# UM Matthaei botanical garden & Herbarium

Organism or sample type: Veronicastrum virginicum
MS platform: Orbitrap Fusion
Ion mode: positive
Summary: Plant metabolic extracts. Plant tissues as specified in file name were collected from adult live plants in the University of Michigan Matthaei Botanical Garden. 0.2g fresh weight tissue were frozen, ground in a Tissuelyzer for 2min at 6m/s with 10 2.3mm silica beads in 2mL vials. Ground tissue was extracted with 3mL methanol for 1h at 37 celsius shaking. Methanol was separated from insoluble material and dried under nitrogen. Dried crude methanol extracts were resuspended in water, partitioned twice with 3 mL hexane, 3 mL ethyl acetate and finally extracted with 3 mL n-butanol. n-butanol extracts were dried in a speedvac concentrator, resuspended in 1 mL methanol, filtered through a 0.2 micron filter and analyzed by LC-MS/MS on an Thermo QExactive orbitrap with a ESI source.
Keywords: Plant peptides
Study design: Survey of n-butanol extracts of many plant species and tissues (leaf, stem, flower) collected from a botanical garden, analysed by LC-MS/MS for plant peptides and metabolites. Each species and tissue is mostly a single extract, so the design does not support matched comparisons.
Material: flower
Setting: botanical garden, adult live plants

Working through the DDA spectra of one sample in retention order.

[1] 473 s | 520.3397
	60.0815 20
	86.0970 68 [C5H12N+]
	104.1073 772 [C5H14NO+]
	184.0732 1000 [C5H15NO4P+]
	502.3289 93 [C26H49NO6P+ (H2O lost)]
	520.3397 256 [C26H51NO7P+ precursor]
lysophosphatidylcholine; LPC 18:2; C26H50NO7P; [M+H]+.

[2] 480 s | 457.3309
	95.0859 181 [C7H11+]
	107.0858 49 [C8H11+]
	135.1168 115 [C10H15+]
	153.1273 95 [C10H17O+]
	155.1430 92 [C10H19O+]
	285.1845 134 [C19H25O2+ (C10H20O2 lost)]
	287.2003 1000 [C19H27O2+ (C10H18O2 lost)]
	339.2315 105 [C23H31O2+ (C6H14O2 lost)]
	421.3091 160 [C29H41O2+ (2 H2O lost)]
	439.3204 348 [C29H43O3+ (H2O lost)]
The ion is C29H45O4+. Likely class: Steroids and steroid derivatives. (p = 0.99)

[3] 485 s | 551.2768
	98.9846 796 [H4O4P+]
	135.0805 77 [C9H11O+]
	155.0467 140 [C4H12O4P+]
	161.0959 29
	173.0962 92 [C12H13O+]
	191.1066 1000 [C12H15O2+]
	211.1092 59 [C8H20O4P+]
	305.1530 33
Ion C29H44O8P+, likely [M+H]+ of C29H43O8P; structure open. (p = 0.91).
Candidates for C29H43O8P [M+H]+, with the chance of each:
- CCCCOP(=O)(OCCCC)OCC(O)COc1ccc(C(C)(C)c2ccc(OCC3CO3)cc2)cc1 (in silico) 0.20
- something else 0.80

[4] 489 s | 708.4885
	57.0707 475 [C4H9+]
	87.0444 308 [C4H7O2+]
	89.0602 976 [C4H9O2+]
	133.0859 1000 [C6H13O3+]
	177.1121 309 [C8H17O4+]
	277.2163 570 [C18H29O2+]
	495.2658 620
	551.3282 744
	607.3912 650
	663.4540 439
The ion is C36H70NO12+. Likely class: Benzene and substituted derivatives. (p = 0.93)

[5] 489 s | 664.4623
	57.0706 369 [C4H9+]
	87.0445 167 [C4H7O2+]
	89.0602 1000 [C4H9O2+]
	133.0860 836 [C6H13O3+]
	165.0910 164 [C10H13O2+]
	177.1122 313 [C8H17O4+]
	233.1899 253
	277.2164 502 [C18H29O2+]
	496.2679 160
	664.4620 157 [C34H66NO11+ precursor]
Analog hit: Nonoxynol-9 | CCCCCCCCCc1ccc(OCCOCCOCCOCCOCCOCCOCCOCCOCCO)cc1 | [M+NH4]+ | delta +30.0106 | +CH2O. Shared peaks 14, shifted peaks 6. Formula C34H62O11, [M+NH4]+. Treat the relationship as a lead only.

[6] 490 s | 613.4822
	81.0705 155 [C6H9+]
	95.0860 177 [C7H11+]
	109.1015 143 [C8H13+]
	121.1013 121 [C9H13+]
	259.2054 134 [C18H27O+]
	261.2214 197 [C18H29O+]
	335.2576 245 [C21H35O3+]
	337.2726 149
	595.4722 137 [C39H63O4+ (H2O lost)]
	613.4903 1000 [C39H65O5+ precursor]
Formula only (level 4): C39H64O5, [M+H]+.

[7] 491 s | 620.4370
	57.0707 337 [C4H9+]
	87.0445 148 [C4H7O2+]
	89.0602 1000 [C4H9O2+]
	133.0860 924 [C6H13O3+]
	165.0909 180 [C10H13O2+]
	177.1121 292 [C8H17O4+]
	233.1897 295 [C16H25O+]
	277.2162 534 [C18H29O2+]
	603.4086 204 [C32H59O10+ (NH3 lost)]
	620.4324 162 [C32H62NO10+ precursor]
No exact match. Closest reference: Nonoxynol-9, CCCCCCCCCc1ccc(OCCOCCOCCOCCOCCOCCOCCOCCOCCO)cc1 ([M+NH4]+ 634.4525), shifted by -14.0157 (-CH2). (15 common, 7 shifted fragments) Ion C32H62NO10+, neutral C32H58O10. Suggests one CH2 fewer (demethylated form or lower homolog). Treat the relationship as a lead only.

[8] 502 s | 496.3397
	86.0969 68 [C5H12N+]
	104.1073 774 [C5H14NO+]
	184.0732 1000 [C5H15NO4P+]
	313.2735 33
	478.3288 105 [C24H49NO6P+ (H2O lost)]
	496.3395 329 [C24H51NO7P+ precursor]
Lipid: LPC 16:0 (C24H50NO7P, [M+H]+). Branching and the place of the chain on the backbone are not determined.

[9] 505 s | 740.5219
	67.0550 80 [C5H7+]
	69.0706 41 [C5H9+]
	81.0704 149 [C6H9+]
	95.0859 132 [C7H11+]
	109.1015 77 [C8H13+]
	121.1014 43 [C9H13+]
	123.1169 62 [C9H15+]
	263.2368 84 [C18H31O+]
	337.2732 41 [C21H37O3+]
	599.5031 1000 [C39H67O4+ (C2H8NO4P lost)]
[M+H]+ of PE 36:4, C41H74NO8P (rule-based lipid annotation).

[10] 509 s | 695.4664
	81.0704 198 [C6H9+]
	109.1015 167 [C8H13+]
	133.1017 110 [C10H13+]
	135.1172 157 [C10H15+]
	155.0102 111 [C3H8O5P+]
	261.2216 220 [C18H29O+]
	317.2473 126 [C21H33O2+]
	335.2614 112
	337.2756 107 [C21H37O3+]
	597.4876 1000 [C39H65O4+ (H3PO4 lost)]
Ion C39H68O8P+, likely [M+H]+ of C39H67O8P; structure open. Likely class: Glycerophospholipids. (p = 0.95)

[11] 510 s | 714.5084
	57.0707 39
	81.0704 76 [C6H9+]
	95.0858 105 [C7H11+]
	109.1016 40
	121.1013 41 [C9H13+]
	199.8674 38
	261.2225 52 [C18H29O+]
	335.6662 39
	349.8646 38
	573.4874 1000 [C37H65O4+ (C2H8NO4P lost)]
[M+H]+ of PE 34:3, C39H72NO8P (rule-based lipid annotation).
